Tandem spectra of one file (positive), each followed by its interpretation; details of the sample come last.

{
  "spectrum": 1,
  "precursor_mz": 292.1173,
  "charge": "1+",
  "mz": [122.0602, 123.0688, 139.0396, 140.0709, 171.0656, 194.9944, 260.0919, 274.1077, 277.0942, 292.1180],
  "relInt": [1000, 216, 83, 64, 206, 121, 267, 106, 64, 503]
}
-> Tentative composition C15H18NO5+. (p = 0.77). Eluted at 0.5 min.
Peaks: 292.1180: precursor; 274.1077: C15H16NO4+ (loss of H2O); 260.0919: C14H14NO4+ (loss of CH4O); 171.0656: C8H11O4+; 140.0709: C7H10NO2+; 139.0396: C7H7O3+; 122.0602: C7H8NO+

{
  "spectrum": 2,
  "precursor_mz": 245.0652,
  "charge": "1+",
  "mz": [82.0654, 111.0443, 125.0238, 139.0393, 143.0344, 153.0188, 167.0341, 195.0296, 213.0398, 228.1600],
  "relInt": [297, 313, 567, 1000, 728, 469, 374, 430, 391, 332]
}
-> Tentative composition C10H13O7+. (p = 0.82). Eluted at 0.6 min.
Peaks: 213.0398: C9H9O6+ (loss of CH4O); 195.0296: C9H7O5+ (loss of CH6O2); 167.0341: C8H7O4+ (loss of C2H6O3); 153.0188: C7H5O4+ (loss of C3H8O3); 143.0344: C6H7O4+; 139.0393: C7H7O3+; 125.0238: C6H5O3+; 111.0443: C6H7O2+

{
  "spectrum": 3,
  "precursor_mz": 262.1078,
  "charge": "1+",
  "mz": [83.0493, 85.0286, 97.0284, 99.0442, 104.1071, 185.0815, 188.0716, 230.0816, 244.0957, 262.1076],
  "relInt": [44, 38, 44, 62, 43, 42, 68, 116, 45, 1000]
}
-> C14H16NO4+ fits the precursor and fragments; [M+H]+ of C14H15NO4. Structure not assigned. Eluted at 0.5 min.
Peaks: 262.1076: precursor; 244.0957: C14H14NO3+ (loss of H2O); 230.0816: C13H12NO3+ (loss of CH4O); 188.0716: C11H10NO2+ (loss of C3H6O2); 185.0815: C9H13O4+ (loss of C5H3N); 99.0442: C5H7O2+; 97.0284: C5H5O2+; 85.0286: C4H5O2+; 83.0493: C5H7O+

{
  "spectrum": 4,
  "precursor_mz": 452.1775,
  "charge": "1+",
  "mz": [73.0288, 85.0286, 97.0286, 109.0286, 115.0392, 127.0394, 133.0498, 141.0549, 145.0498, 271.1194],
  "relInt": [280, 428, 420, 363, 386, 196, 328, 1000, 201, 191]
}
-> Likely formula C18H26O12 ([M+NH4]+, ion C18H30NO12+). (p = 0.97). Eluted at 0.5 min.
Peaks: 271.1194: C13H19O6+; 145.0498: C6H9O4+; 141.0549: C7H9O3+; 133.0498: C5H9O4+; 127.0394: C6H7O3+; 115.0392: C5H7O3+; 109.0286: C6H5O2+; 97.0286: C5H5O2+; 85.0286: C4H5O2+; 73.0288: C3H5O2+

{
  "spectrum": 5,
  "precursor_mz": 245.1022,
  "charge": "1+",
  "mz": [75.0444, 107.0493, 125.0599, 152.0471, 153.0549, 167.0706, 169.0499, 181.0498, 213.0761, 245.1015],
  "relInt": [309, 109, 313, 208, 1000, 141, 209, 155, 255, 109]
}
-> Likely formula C11H16O6 ([M+H]+, ion C11H17O6+). (p = 0.96). Eluted at 0.4 min.
Peaks: 245.1015: precursor; 213.0761: C10H13O5+ (loss of CH4O); 181.0498: C9H9O4+ (loss of C2H8O2); 169.0499: C8H9O4+ (loss of C3H8O2); 167.0706: C9H11O3+ (loss of C2H6O3); 153.0549: C8H9O3+ (loss of C3H8O3); 152.0471: C8H8O3+•; 125.0599: C7H9O2+; 107.0493: C7H7O+; 75.0444: C3H7O2+

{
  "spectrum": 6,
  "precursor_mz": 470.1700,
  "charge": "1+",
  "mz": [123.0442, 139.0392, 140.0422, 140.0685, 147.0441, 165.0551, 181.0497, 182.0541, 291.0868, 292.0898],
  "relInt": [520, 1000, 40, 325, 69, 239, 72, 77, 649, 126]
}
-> Unknown. Eluted at 1.1 min.

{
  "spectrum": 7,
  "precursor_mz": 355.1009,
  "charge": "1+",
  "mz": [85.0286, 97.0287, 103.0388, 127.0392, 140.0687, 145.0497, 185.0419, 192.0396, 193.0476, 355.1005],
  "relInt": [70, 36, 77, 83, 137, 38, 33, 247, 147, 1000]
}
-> Likely formula C14H20O9 ([M+Na]+, ion C14H20NaO9+). (p = 0.98). Eluted at 0.6 min.
Peaks: 355.1005: precursor; 193.0476: C8H10NaO4+; 192.0396: C8H9NaO4+•; 185.0419: C6H10NaO5+; 145.0497: C6H9O4+; 127.0392: C6H7O3+; 103.0388: C4H7O3+; 97.0287: C5H5O2+; 85.0286: C4H5O2+

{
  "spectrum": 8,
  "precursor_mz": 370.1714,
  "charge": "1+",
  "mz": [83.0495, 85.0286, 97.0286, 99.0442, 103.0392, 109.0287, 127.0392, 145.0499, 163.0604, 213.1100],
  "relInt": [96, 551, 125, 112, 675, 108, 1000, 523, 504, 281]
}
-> Likely formula C14H24O10 ([M+NH4]+, ion C14H28NO10+). (p = 0.98). Eluted at 1.0 min.
Peaks: 163.0604: C6H11O5+; 145.0499: C6H9O4+; 127.0392: C6H7O3+; 109.0287: C6H5O2+; 103.0392: C4H7O3+; 99.0442: C5H7O2+; 97.0286: C5H5O2+; 85.0286: C4H5O2+; 83.0495: C5H7O+
Candidates for C14H24O10 [M+NH4]+, with the chance of each: CCOC1OC(COC(=O)CC(C)(O)CC(=O)O)C(O)C(O)C1O (23%); CCOC1OC(CO)C(OC(=O)CC(C)(O)CC(=O)O)C(O)C1O (7%); none of these (70%)

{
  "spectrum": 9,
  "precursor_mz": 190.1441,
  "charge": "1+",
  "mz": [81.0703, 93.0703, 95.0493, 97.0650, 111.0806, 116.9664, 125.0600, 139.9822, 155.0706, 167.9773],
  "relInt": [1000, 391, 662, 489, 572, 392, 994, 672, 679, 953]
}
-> Ion formula C9H20NO3+; adduct and structure open. (p = 0.93). Eluted at 0.6 min.
Peaks: 111.0806: C7H11O+ (loss of C2H9NO2); 97.0650: C6H9O+ (loss of C3H11NO2); 95.0493: C6H7O+ (loss of C3H13NO2); 93.0703: C7H9+ (loss of C2H11NO3); 81.0703: C6H9+

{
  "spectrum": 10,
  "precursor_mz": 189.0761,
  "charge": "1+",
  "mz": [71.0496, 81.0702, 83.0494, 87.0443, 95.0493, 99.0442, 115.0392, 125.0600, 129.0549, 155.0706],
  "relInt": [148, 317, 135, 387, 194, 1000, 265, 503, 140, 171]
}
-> Ion formula C8H13O5+; adduct and structure open. (p = 0.99). Eluted at 0.5 min.
Peaks: 129.0549: C6H9O3+ (loss of C2H4O2); 125.0600: C7H9O2+ (loss of CH2O2 + H2O); 115.0392: C5H7O3+ (loss of C3H6O2); 99.0442: C5H7O2+ (loss of C3H6O3); 95.0493: C6H7O+ (loss of C2H6O4); 87.0443: C4H7O2+; 83.0494: C5H7O+; 81.0702: C6H9+; 71.0496: C4H7O+

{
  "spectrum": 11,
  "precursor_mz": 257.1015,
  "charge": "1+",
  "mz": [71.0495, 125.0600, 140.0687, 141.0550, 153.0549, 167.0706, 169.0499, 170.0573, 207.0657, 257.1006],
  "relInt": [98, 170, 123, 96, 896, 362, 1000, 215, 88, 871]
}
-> Tentative composition C12H17O6+. (p = 0.56). Eluted at 0.5 min.
Peaks: 257.1006: precursor; 207.0657: C11H11O4+ (loss of CH6O2); 170.0573: C8H10O4+•; 169.0499: C8H9O4+ (loss of C4H8O2); 167.0706: C9H11O3+ (loss of C3H6O3); 153.0549: C8H9O3+; 141.0550: C7H9O3+; 125.0600: C7H9O2+; 71.0495: C4H7O+

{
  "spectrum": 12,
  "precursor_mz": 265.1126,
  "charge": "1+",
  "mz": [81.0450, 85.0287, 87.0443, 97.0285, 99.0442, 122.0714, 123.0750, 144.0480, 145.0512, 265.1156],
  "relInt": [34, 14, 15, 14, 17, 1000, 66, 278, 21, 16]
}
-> Ion formula C12H17N4OS+; adduct and structure open. (p = 1.00). Eluted at 0.4 min.
Peaks: 144.0480: C6H10NOS+; 122.0714: C6H8N3+

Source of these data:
Organism: Homo sapiens
MS platform: Q Exactive
Sample metadata: time: day 3; method: C18 reverse phase, positive ESI, Q Exactive; material: arm skin swab; extract: ethanol-water (9:1)
Accession: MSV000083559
